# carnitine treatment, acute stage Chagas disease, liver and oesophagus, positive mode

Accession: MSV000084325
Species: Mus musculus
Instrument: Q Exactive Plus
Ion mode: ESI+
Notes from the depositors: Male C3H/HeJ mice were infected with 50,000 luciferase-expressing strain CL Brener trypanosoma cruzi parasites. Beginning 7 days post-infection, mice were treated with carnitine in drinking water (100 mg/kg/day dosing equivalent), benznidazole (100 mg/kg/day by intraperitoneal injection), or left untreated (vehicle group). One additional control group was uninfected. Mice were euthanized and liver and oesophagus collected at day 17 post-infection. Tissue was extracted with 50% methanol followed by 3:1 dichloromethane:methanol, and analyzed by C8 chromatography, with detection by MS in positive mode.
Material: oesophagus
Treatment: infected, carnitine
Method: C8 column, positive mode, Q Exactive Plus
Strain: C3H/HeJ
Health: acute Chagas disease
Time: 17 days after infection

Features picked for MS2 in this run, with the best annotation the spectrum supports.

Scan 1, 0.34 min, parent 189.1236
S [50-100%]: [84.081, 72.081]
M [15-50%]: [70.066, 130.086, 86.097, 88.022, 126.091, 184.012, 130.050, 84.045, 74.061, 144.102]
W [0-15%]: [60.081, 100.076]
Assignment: C8H17N2O3+; most likely C8H16N2O3 as [M+H]+. No structure assigned. Estimated probability 0.70.
Peak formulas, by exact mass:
  60.081 = C3H10N+
  70.066 = C4H8N+
  72.081 = C4H10N+
  74.061 = C3H8NO+
  84.045 = C4H6NO+
  84.081 = C5H10N+
  86.097 = C5H12N+
  100.076 = C5H10NO+
  126.091 = C7H12NO+
  130.050 = C5H8NO3+
  130.086 = C6H12NO2+
  144.102 = C7H14NO2+

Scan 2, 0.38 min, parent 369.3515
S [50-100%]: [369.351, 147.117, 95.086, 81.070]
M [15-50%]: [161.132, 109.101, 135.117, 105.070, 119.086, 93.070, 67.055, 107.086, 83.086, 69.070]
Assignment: Composition C27H45+; not identified further. Estimated probability 1.00.
Peak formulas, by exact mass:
  67.055 = C5H7+
  69.070 = C5H9+
  81.070 = C6H9+
  83.086 = C6H11+
  93.070 = C7H9+
  95.086 = C7H11+
  105.070 = C8H9+
  107.086 = C8H11+
  109.101 = C8H13+
  119.086 = C9H11+
  135.117 = C10H15+
  147.117 = C11H15+
  161.132 = C12H17+
  369.351 = precursor

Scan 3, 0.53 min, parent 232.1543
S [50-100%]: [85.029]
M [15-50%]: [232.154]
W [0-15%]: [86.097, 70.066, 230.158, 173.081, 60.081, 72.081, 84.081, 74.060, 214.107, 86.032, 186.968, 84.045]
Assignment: acylcarnitine; CAR 4:0; C11H21NO4; [M+H]+.
Peak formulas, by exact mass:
  60.081 = C3H10N+
  70.066 = C4H8N+
  72.081 = C4H10N+
  74.060 = C3H8NO+
  84.081 = C5H10N+
  85.029 = C4H5O2+
  86.097 = C5H12N+
  173.081 = C8H13O4+
  232.154 = precursor

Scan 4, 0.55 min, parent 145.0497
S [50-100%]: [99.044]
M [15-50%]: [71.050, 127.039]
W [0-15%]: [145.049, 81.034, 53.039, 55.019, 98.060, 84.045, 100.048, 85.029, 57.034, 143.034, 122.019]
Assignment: Composition C6H9O4+; not identified further. Estimated probability 1.00.
Peak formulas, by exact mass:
  53.039 = C4H5+
  55.019 = C3H3O+
  57.034 = C3H5O+
  71.050 = C4H7O+
  81.034 = C5H5O+
  85.029 = C4H5O2+
  99.044 = C5H7O2+
  127.039 = C6H7O3+
  145.049 = precursor

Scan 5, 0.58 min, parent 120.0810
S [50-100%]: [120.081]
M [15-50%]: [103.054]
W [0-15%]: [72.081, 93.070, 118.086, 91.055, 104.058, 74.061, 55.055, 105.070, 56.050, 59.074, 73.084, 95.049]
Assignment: Composition C8H10N+; not identified further. May be an in-source fragment. Estimated probability 0.96.
Peak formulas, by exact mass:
  55.055 = C4H7+
  56.050 = C3H6N+
  91.055 = C7H7+
  93.070 = C7H9+
  103.054 = C8H7+
  120.081 = precursor

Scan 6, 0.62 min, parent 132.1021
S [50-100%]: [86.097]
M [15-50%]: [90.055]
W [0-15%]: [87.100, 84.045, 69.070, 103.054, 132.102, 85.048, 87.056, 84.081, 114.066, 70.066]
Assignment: C6H14NO2+; most likely C6H13NO2 as [M+H]+. No structure assigned. Estimated probability 0.99.
Peak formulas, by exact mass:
  69.070 = C5H9+
  84.045 = C4H6NO+
  86.097 = C5H12N+
  90.055 = C3H8NO2+
  132.102 = precursor
Candidates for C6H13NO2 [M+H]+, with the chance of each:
  Leucine, CC(C)CC(N)C(=O)O (0.47)
  Isoleucine, CCC(C)C(N)C(=O)O (0.05)
  other (0.48)

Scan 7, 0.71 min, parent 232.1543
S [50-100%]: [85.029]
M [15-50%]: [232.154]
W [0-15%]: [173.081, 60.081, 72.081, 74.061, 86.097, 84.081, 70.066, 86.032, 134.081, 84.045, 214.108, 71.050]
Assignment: CAR 4:0, C11H21NO4, [M+H]+; acylcarnitine by its class-specific fragments.
Peak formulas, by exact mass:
  60.081 = C3H10N+
  70.066 = C4H8N+
  72.081 = C4H10N+
  74.061 = C3H8NO+
  84.081 = C5H10N+
  85.029 = C4H5O2+
  86.097 = C5H12N+
  173.081 = C8H13O4+
  232.154 = precursor

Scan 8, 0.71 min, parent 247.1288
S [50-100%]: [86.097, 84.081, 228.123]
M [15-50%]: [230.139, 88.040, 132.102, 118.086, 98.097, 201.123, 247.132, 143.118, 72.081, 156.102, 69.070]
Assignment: C10H19N2O5+; most likely C10H18N2O5 as [M+H]+. No structure assigned. Estimated probability 0.98.
Peak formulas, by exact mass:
  69.070 = C5H9+
  72.081 = C4H10N+
  84.081 = C5H10N+
  86.097 = C5H12N+
  88.040 = C3H6NO2+
  98.097 = C6H12N+
  118.086 = C5H12NO2+
  132.102 = C6H14NO2+
  143.118 = C7H15N2O+
  156.102 = C8H14NO2+
  201.123 = C9H17N2O3+
  247.132 = precursor
Candidates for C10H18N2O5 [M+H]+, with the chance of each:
  aspartylleucine, CC(C)CC(NC(=O)C(N)CC(=O)O)C(=O)O (0.27)
  Asp-Ile, CCC(C)C(NC(=O)C(N)CC(=O)O)C(=O)O (0.17)
  other (0.56)
